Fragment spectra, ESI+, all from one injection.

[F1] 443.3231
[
> 300.1567 2.2
> 245.1850 3.0
> 231.1703 18.2 C11H23N2O3+
> 213.1596 36.6 C11H21N2O2+
> 213.0871 2.1
> 203.1026 3.6
> 199.1800 3.8
> 199.1442 5.7 C10H19N2O2+
> 185.1648 52.1 C10H21N2O+
> 171.1492 8.7 C9H19N2O+
> 136.0757 2.4
> 118.0862 2.1
> 87.0998 2.2
> 86.0964 100.0 C5H12N+
> 72.0808 28.4 C4H10N+
> 70.0652 16.4 C4H8N+
]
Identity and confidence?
Ion C22H43N4O5+, likely [M+H]+ of C22H42N4O5; structure open. Likely class: Polypeptides. (p = 0.98). RT = 217 s

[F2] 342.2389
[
> 245.1858 8.5 C12H25N2O3+ (loss of C5H7NO)
> 197.1283 23.1 C10H17N2O2+
> 183.1487 3.0
> 170.1371 3.1
> 169.1335 100.0 C9H17N2O+
> 146.1175 15.7 C7H16NO2+
> 86.0964 8.0 C5H12N+
> 72.0808 7.3 C4H10N+
> 70.0652 86.6 C4H8N+
]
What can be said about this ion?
Ion C17H32N3O4+, likely [M+H]+ of C17H31N3O4; structure open. (p = 0.99). RT = 218 s.
Structure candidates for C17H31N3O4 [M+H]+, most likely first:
- COC(=O)C(CC(C)C)NC(=O)C(NC(=O)C1CCCN1)C(C)C (in silico): 13%
- CCC(C)C(NC(=O)C(NC(=O)C1CCCN1)C(C)C)C(=O)OC (in silico): 11%
- other: 76%

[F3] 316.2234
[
> 203.1390 33.7 C9H19N2O3+
> 171.1128 14.9
> 146.1175 40.8 C7H16NO2+
> 143.1178 26.2 C7H15N2O+
> 86.0964 100.0 C5H12N+
> 70.0652 2.0 C4H8N+
]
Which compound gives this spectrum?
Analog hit: H-Leu-Ile-OH | CCC(C)C(NC(=O)C(N)CC(C)C)C(=O)O | [M+H]+ | delta +71.0371 | +C3H5NO. That gives C15H29N3O4 ([M+H]+). RT = 219 s

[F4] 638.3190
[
> 264.1422 3.2
> 263.1389 93.8 C14H19N2O3+
> 247.1438 18.8 C14H19N2O2+
> 229.1550 2.2
> 229.1185 2.1
> 220.1527 2.9
> 219.1490 54.6 C13H19N2O+
> 209.0919 19.2 C10H13N2O3+
> 181.0972 13.6 C9H13N2O2+
> 166.0863 33.1 C9H12NO2+
> 120.0808 51.7 C8H10N+
> 102.0548 3.4
> 86.0966 2.5
> 72.0808 10.4 C4H10N+
> 70.0652 100.0 C4H8N+
]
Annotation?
The ion is C33H44N5O8+. (p = 1.00). RT = 220 s

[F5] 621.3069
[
> 360.1945 4.6 C16H30N3O4S+
> 300.1340 8.4
> 263.1208 2.6
> 262.1184 54.9 C13H16N3O3+
> 245.0920 15.4
> 234.1236 8.1 C12H16N3O2+
> 230.1580 3.9
> 229.1546 100.0 C11H21N2O3+
> 229.1017 2.5
> 217.0972 12.5 C12H13N2O2+
> 201.1053 3.2
> 120.0808 44.5 C8H10N+
> 104.0528 9.1 C4H10NS+
> 70.0652 49.7 C4H8N+
]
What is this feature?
Ion C29H45N6O7S+, likely [M+H]+ of C29H44N6O7S; structure open. (p = 0.99). RT = 222 s.
Structure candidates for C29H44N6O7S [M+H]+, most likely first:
- CSCCC(NC(=O)C(CC(N)=O)NC(=O)C(N)Cc1ccccc1)C(=O)N1CCCC1C(=O)NC(CC(C)C)C(=O)O (in silico): 7%
- CCC(C)C(NC(=O)C1CCCN1C(=O)C(CCSC)NC(=O)C(CC(N)=O)NC(=O)C(N)Cc1ccccc1)C(=O)O (in silico): 3%
- other: 90%

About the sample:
Study organism: Mammalia
MS platform: Q Exactive
Run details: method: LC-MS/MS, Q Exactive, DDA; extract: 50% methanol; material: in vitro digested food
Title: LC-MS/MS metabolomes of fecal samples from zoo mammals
Tags: Feces
